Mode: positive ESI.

{"spectrum_id": "S1", "selected_ion_mz": 221.1536, "z": "1+", "productMz": [57.070, 137.097, 111.081, 193.159, 109.102, 121.065, 81.070, 165.092, 175.149, 119.086], "intensity": [999, 776, 760, 752, 705, 439, 431, 426, 392, 379], "assignment": ["C4H9+", "C9H13O+ (loss of C5H8O)", "C7H11O+", "C13H21O+ (loss of CO)", "C8H13+", "C8H9O+", "C6H9+", "C10H13O2+ (loss of C4H8)", "C13H19+ (loss of CH2O2)", "C9H11+"]}
Ion formula C14H21O2+; adduct and structure open. Retention 4.7 min. Energy setting: 35.

{"spectrum_id": "S2", "selected_ion_mz": 275.2582, "z": "1+", "productMz": [59.050, 57.070, 71.086, 85.102, 117.091], "intensity": [999, 456, 430, 326, 43], "assignment": ["C3H7O+", "C4H9+", "C5H11+", "C6H13+", "C6H13O2+"]}
Likely formula C16H34O3 ([M+H]+, ion C16H35O3+). Retention 4.7 min. Energy setting: 35.
Chance of each structure for C16H34O3 [M+H]+: 0.11 1-(1-decoxypropan-2-yloxy)propan-2-ol, CCCCCCCCCCOCC(C)OCC(C)O; 0.08 CC(C)CCCC(C)CCOCC(C)OCC(C)O (in silico); 0.81 something else

{"spectrum_id": "S3", "selected_ion_mz": 162.0761, "z": "1+", "productMz": [73.029, 116.071, 70.066, 162.076], "intensity": [999, 252, 114, 46], "assignment": ["C3H5O2+ (loss of C3H7NO2)", "C5H10NO2+ (loss of CH2O2)", "C4H8N+ (loss of C2H4O4)", "C6H12NO4+ precursor"]}
Ion formula C6H12NO4+; adduct and structure open. Retention 4.7 min. Energy setting: 35.

{"spectrum_id": "S4", "selected_ion_mz": 419.3157, "z": "1+", "productMz": [149.024, 71.086, 57.070, 85.102, 410.181, 343.186, 378.054, 65.070], "intensity": [999, 590, 318, 285, 52, 51, 42, 41], "assignment": ["C8H5O3+", "C5H11+", "C4H9+", "C6H13+", "", "", "", ""]}
Best formula C26H42O4 as [M+H]+; not identified further. Retention 4.7 min. Energy setting: 35.

{"spectrum_id": "S5", "selected_ion_mz": 261.2425, "z": "1+", "productMz": [59.049, 57.070, 103.076, 71.086, 85.102], "intensity": [999, 360, 280, 256, 171], "assignment": ["C3H7O+", "C4H9+", "C5H11O2+", "C5H11+", "C6H13+"]}
Likely formula C15H32O3 ([M+H]+, ion C15H33O3+). Class: Organooxygen compounds. Retention 4.8 min. Energy setting: 35.
Chance of each structure for C15H32O3 [M+H]+: 0.45 1-[2-(2-methoxyethoxy)ethoxy]decane, CCCCCCCCCCOCCOCCOC; 0.55 something else

{"spectrum_id": "S6", "selected_ion_mz": 99.0806, "z": "1+", "productMz": [81.070, 79.054, 99.081, 72.975], "intensity": [999, 519, 220, 140], "assignment": ["C6H9+ (loss of H2O)", "", "C6H11O+ precursor", ""]}
Ion formula C6H11O+; adduct and structure open. Retention 4.9 min. Energy setting: 35.
Chance of each structure for C6H10O [M+H]+: 0.08 Cyclohexanone, O=C1CCCCC1; 0.05 1-methyl-2-methylidenecyclobutan-1-ol, C=C1CCC1(C)O; 0.05 spiro[2.3]hexan-6-ol, OC1CCC12CC2; 0.03 1-methyl-2-oxabicyclo[2.2.0]hexane, CC12CCC1CO2; 0.79 something else

{"spectrum_id": "S7", "selected_ion_mz": 221.1536, "z": "1+", "productMz": [57.070, 109.102, 193.159, 111.081, 137.097, 165.091, 175.149, 81.070, 121.065, 119.086], "intensity": [999, 869, 756, 639, 593, 454, 424, 399, 384, 367], "assignment": ["C4H9+", "C8H13+", "C13H21O+ (loss of CO)", "C7H11O+", "C9H13O+ (loss of C5H8O)", "C10H13O2+ (loss of C4H8)", "C13H19+ (loss of CH2O2)", "C6H9+", "C8H9O+", "C9H11+"]}
Ion formula C14H21O2+; adduct and structure open. Retention 4.7 min. Energy setting: 35.

{"spectrum_id": "S8", "selected_ion_mz": 114.0915, "z": "1+", "productMz": [114.092, 79.055, 69.070, 96.081, 55.054, 97.065, 55.018, 95.049, 67.054, 102.886], "intensity": [999, 150, 112, 75, 54, 27, 26, 23, 23, 14], "assignment": ["C6H12NO+ precursor", "C6H7+ (loss of H2O + NH3)", "C5H9+ (loss of CH3NO)", "C6H10N+ (loss of H2O)", "C4H7+ (loss of C2H5NO)", "C6H9O+ (loss of NH3)", "C3H3O+ (loss of C3H9N)", "", "C5H7+ (loss of CH5NO)", ""]}
Ion formula C6H12NO+; adduct and structure open. Retention 4.9 min. Energy setting: 35.

{"spectrum_id": "S9", "selected_ion_mz": 162.0761, "z": "1+", "productMz": [73.029, 116.071, 70.066], "intensity": [999, 260, 119], "assignment": ["C3H5O2+ (loss of C3H7NO2)", "C5H10NO2+ (loss of CH2O2)", "C4H8N+ (loss of C2H4O4)"]}
Ion formula C6H12NO4+; adduct and structure open. Retention 4.8 min. Energy setting: 35.

{"spectrum_id": "S10", "selected_ion_mz": 261.2425, "z": "1+", "productMz": [59.050, 103.076, 57.070, 71.086, 85.102], "intensity": [999, 335, 327, 266, 174], "assignment": ["C3H7O+", "C5H11O2+", "C4H9+", "C5H11+", "C6H13+"]}
Likely formula C15H32O3 ([M+H]+, ion C15H33O3+). Class: Organooxygen compounds. Retention 4.9 min. Energy setting: 35.
Chance of each structure for C15H32O3 [M+H]+: 0.45 1-[2-(2-methoxyethoxy)ethoxy]decane, CCCCCCCCCCOCCOCCOC; 0.55 something else

{"spectrum_id": "S11", "selected_ion_mz": 114.0915, "z": "1+", "productMz": [114.092, 69.070, 79.055, 96.081, 55.054, 55.018, 68.050, 97.065, 72.081, 95.049], "intensity": [999, 140, 134, 60, 60, 26, 21, 19, 18, 15], "assignment": ["C6H12NO+ precursor", "C5H9+ (loss of CH3NO)", "C6H7+ (loss of H2O + NH3)", "C6H10N+ (loss of H2O)", "C4H7+ (loss of C2H5NO)", "C3H3O+ (loss of C3H9N)", "C4H6N+ (loss of C2H6O)", "C6H9O+ (loss of NH3)", "C4H10N+ (loss of C2H2O)", ""]}
Ion formula C6H12NO+; adduct and structure open. Retention 4.8 min. Energy setting: 35.

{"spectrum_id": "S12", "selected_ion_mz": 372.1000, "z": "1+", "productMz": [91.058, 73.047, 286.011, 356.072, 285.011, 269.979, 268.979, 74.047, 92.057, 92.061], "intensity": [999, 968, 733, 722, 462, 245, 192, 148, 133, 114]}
No confident match or formula. Retention 4.7 min. Energy setting: 35.

{"spectrum_id": "S13", "selected_ion_mz": 114.0915, "z": "1+", "productMz": [114.092, 79.055, 69.070, 96.081, 55.054, 97.065, 67.054, 77.039, 70.937], "intensity": [999, 141, 118, 62, 59, 37, 30, 17, 16], "assignment": ["C6H12NO+ precursor", "C6H7+ (loss of H2O + NH3)", "C5H9+ (loss of CH3NO)", "C6H10N+ (loss of H2O)", "C4H7+ (loss of C2H5NO)", "C6H9O+ (loss of NH3)", "C5H7+ (loss of CH5NO)", "", ""]}
Ion formula C6H12NO+; adduct and structure open. Retention 4.7 min. Energy setting: 35.

{"spectrum_id": "S14", "selected_ion_mz": 221.1537, "z": "1+", "productMz": [57.070, 111.081, 109.102, 193.159, 137.097, 107.086, 165.092, 55.055, 81.070, 83.086], "intensity": [999, 782, 734, 712, 708, 490, 468, 429, 410, 396], "assignment": ["C4H9+", "C7H11O+", "C8H13+", "C13H21O+ (loss of CO)", "C9H13O+ (loss of C5H8O)", "C8H11+", "C10H13O2+ (loss of C4H8)", "C4H7+", "C6H9+", "C6H11+"]}
Ion formula C14H21O2+; adduct and structure open. Retention 4.8 min. Energy setting: 35.

{"spectrum_id": "S15", "selected_ion_mz": 275.2583, "z": "1+", "productMz": [59.049, 71.086, 85.102, 57.070, 69.070, 117.091], "intensity": [999, 619, 488, 293, 54, 51], "assignment": ["C3H7O+", "C5H11+", "C6H13+", "C4H9+", "C5H9+", "C6H13O2+"]}
Likely formula C16H34O3 ([M+H]+, ion C16H35O3+). Retention 4.8 min. Energy setting: 35.
Chance of each structure for C16H34O3 [M+H]+: 0.11 1-(1-decoxypropan-2-yloxy)propan-2-ol, CCCCCCCCCCOCC(C)OCC(C)O; 0.08 CC(C)CCCC(C)CCOCC(C)OCC(C)O (in silico); 0.81 something else

{"spectrum_id": "S16", "selected_ion_mz": 221.1537, "z": "1+", "productMz": [57.070, 109.102, 137.097, 111.081, 193.159, 121.065, 81.070, 67.055, 107.086, 175.149], "intensity": [999, 787, 770, 665, 637, 485, 462, 446, 393, 389], "assignment": ["C4H9+", "C8H13+", "C9H13O+ (loss of C5H8O)", "C7H11O+", "C13H21O+ (loss of CO)", "C8H9O+", "C6H9+", "C5H7+", "C8H11+", "C13H19+ (loss of CH2O2)"]}
Ion formula C14H21O2+; adduct and structure open. Retention 4.9 min. Energy setting: 35.

{"spectrum_id": "S17", "selected_ion_mz": 111.1170, "z": "1+", "productMz": [69.070, 91.055, 55.054, 95.049, 93.070, 83.086], "intensity": [999, 511, 451, 431, 354, 327], "assignment": ["C5H9+ (loss of C3H6)", "", "C4H7+ (loss of C4H8)", "", "", "C6H11+ (loss of C2H4)"]}
Ion formula C8H15+; adduct and structure open. Retention 4.8 min. Energy setting: 35.

{"spectrum_id": "S18", "selected_ion_mz": 233.1748, "z": "1+", "productMz": [57.034, 141.066, 59.049, 72.045, 187.072, 88.040, 73.029, 115.076, 81.070, 124.881], "intensity": [999, 346, 315, 244, 85, 71, 61, 52, 51, 49], "assignment": ["C3H5O+", "", "C3H7O+", "", "", "", "C3H5O2+", "C6H11O2+", "C6H9+", ""]}
Ion formula C12H25O4+; adduct and structure open. Retention 4.7 min. Energy setting: 35.

{"spectrum_id": "S19", "selected_ion_mz": 233.1748, "z": "1+", "productMz": [57.034, 141.066, 59.049, 72.045, 169.061, 73.029, 187.072, 88.040, 81.070, 113.072], "intensity": [999, 410, 341, 329, 118, 102, 101, 94, 70, 63], "assignment": ["C3H5O+", "", "C3H7O+", "", "", "C3H5O2+", "", "", "C6H9+", ""]}
Ion formula C12H25O4+; adduct and structure open. Retention 4.9 min. Energy setting: 35.

{"spectrum_id": "S20", "selected_ion_mz": 261.2424, "z": "1+", "productMz": [59.050, 57.070, 103.076, 71.086, 85.102], "intensity": [999, 367, 339, 281, 172], "assignment": ["C3H7O+", "C4H9+", "C5H11O2+", "C5H11+", "C6H13+"]}
Likely formula C15H32O3 ([M+H]+, ion C15H33O3+). Class: Organooxygen compounds. Retention 5.0 min. Energy setting: 35.
Chance of each structure for C15H32O3 [M+H]+: 0.45 1-[2-(2-methoxyethoxy)ethoxy]decane, CCCCCCCCCCOCCOCCOC; 0.55 something else

{"spectrum_id": "S21", "selected_ion_mz": 275.2582, "z": "1+", "productMz": [59.049, 71.086, 85.102, 57.070, 117.091, 69.070], "intensity": [999, 564, 425, 301, 67, 53], "assignment": ["C3H7O+", "C5H11+", "C6H13+", "C4H9+", "C6H13O2+", "C5H9+"]}
Likely formula C16H34O3 ([M+H]+, ion C16H35O3+). Retention 4.9 min. Energy setting: 35.
Chance of each structure for C16H34O3 [M+H]+: 0.11 1-(1-decoxypropan-2-yloxy)propan-2-ol, CCCCCCCCCCOCC(C)OCC(C)O; 0.08 CC(C)CCCC(C)CCOCC(C)OCC(C)O (in silico); 0.81 something else

{"spectrum_id": "S22", "selected_ion_mz": 419.3157, "z": "1+", "productMz": [149.024, 71.086, 85.102, 57.070, 290.943], "intensity": [999, 605, 360, 219, 48], "assignment": ["C8H5O3+", "C5H11+", "C6H13+", "C4H9+", ""]}
Best formula C26H42O4 as [M+H]+; not identified further. Retention 4.8 min. Energy setting: 35.

{"spectrum_id": "S23", "selected_ion_mz": 261.2425, "z": "1+", "productMz": [59.050, 57.070, 103.076, 71.086, 85.102], "intensity": [999, 407, 313, 240, 180], "assignment": ["C3H7O+", "C4H9+", "C5H11O2+", "C5H11+", "C6H13+"]}
Likely formula C15H32O3 ([M+H]+, ion C15H33O3+). Class: Organooxygen compounds. Retention 4.7 min. Energy setting: 35.
Chance of each structure for C15H32O3 [M+H]+: 0.45 1-[2-(2-methoxyethoxy)ethoxy]decane, CCCCCCCCCCOCCOCCOC; 0.55 something else

{"spectrum_id": "S24", "selected_ion_mz": 114.0915, "z": "1+", "productMz": [114.092, 79.055, 69.070, 96.081, 55.054, 97.065, 68.050, 55.018, 67.054, 92.974], "intensity": [999, 174, 130, 86, 43, 22, 20, 20, 19, 14], "assignment": ["C6H12NO+ precursor", "C6H7+ (loss of H2O + NH3)", "C5H9+ (loss of CH3NO)", "C6H10N+ (loss of H2O)", "C4H7+ (loss of C2H5NO)", "C6H9O+ (loss of NH3)", "C4H6N+ (loss of C2H6O)", "C3H3O+ (loss of C3H9N)", "C5H7+ (loss of CH5NO)", ""]}
Ion formula C6H12NO+; adduct and structure open. Retention 5.0 min. Energy setting: 35.

{"spectrum_id": "S25", "selected_ion_mz": 419.3157, "z": "1+", "productMz": [149.024, 71.086, 85.102, 57.070, 121.029, 305.318], "intensity": [999, 557, 309, 238, 44, 41], "assignment": ["C8H5O3+", "C5H11+", "C6H13+", "C4H9+", "C7H5O2+", ""]}
Level 4: C26H42O4 | [M+H]+. Retention 4.7 min. Energy setting: 35.

{"spectrum_id": "S26", "selected_ion_mz": 111.1169, "z": "1+", "productMz": [55.055, 69.070, 57.911, 108.108], "intensity": [999, 887, 476, 441], "assignment": ["C4H7+ (loss of C4H8)", "C5H9+ (loss of C3H6)", "", ""]}
Ion formula C8H15+; adduct and structure open. Retention 5.0 min. Energy setting: 35.

{"spectrum_id": "S27", "selected_ion_mz": 275.2583, "z": "1+", "productMz": [59.050, 71.086, 85.102, 57.070, 117.091], "intensity": [999, 675, 473, 312, 50], "assignment": ["C3H7O+", "C5H11+", "C6H13+", "C4H9+", "C6H13O2+"]}
Likely formula C16H34O3 ([M+H]+, ion C16H35O3+). Retention 5.0 min. Energy setting: 35.
Chance of each structure for C16H34O3 [M+H]+: 0.11 1-(1-decoxypropan-2-yloxy)propan-2-ol, CCCCCCCCCCOCC(C)OCC(C)O; 0.08 CC(C)CCCC(C)CCOCC(C)OCC(C)O (in silico); 0.81 something else

{"spectrum_id": "S28", "selected_ion_mz": 162.0761, "z": "1+", "productMz": [73.029, 116.071, 70.066], "intensity": [999, 229, 95], "assignment": ["C3H5O2+ (loss of C3H7NO2)", "C5H10NO2+ (loss of CH2O2)", "C4H8N+ (loss of C2H4O4)"]}
Ion formula C6H12NO4+; adduct and structure open. Retention 4.7 min. Energy setting: 35.

{"spectrum_id": "S29", "selected_ion_mz": 162.0761, "z": "1+", "productMz": [73.029, 116.071, 70.065], "intensity": [999, 255, 125], "assignment": ["C3H5O2+ (loss of C3H7NO2)", "C5H10NO2+ (loss of CH2O2)", "C4H8N+ (loss of C2H4O4)"]}
Ion formula C6H12NO4+; adduct and structure open. Retention 4.9 min. Energy setting: 35.

{"spectrum_id": "S30", "selected_ion_mz": 275.2582, "z": "1+", "productMz": [59.050, 71.086, 85.102, 57.070, 69.070, 117.091], "intensity": [999, 583, 514, 296, 60, 51], "assignment": ["C3H7O+", "C5H11+", "C6H13+", "C4H9+", "C5H9+", "C6H13O2+"]}
Likely formula C16H34O3 ([M+H]+, ion C16H35O3+). Retention 4.6 min. Energy setting: 35.
Chance of each structure for C16H34O3 [M+H]+: 0.11 1-(1-decoxypropan-2-yloxy)propan-2-ol, CCCCCCCCCCOCC(C)OCC(C)O; 0.08 CC(C)CCCC(C)CCOCC(C)OCC(C)O (in silico); 0.81 something else

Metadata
Organism: Vibrio cholerae
Instrument: Thermo Fusion Orbitrap
Run details: method: rp pos; material: bacterial cells; strain: N16961 background; sample source: Bacterial origin; factor: mutanat
Data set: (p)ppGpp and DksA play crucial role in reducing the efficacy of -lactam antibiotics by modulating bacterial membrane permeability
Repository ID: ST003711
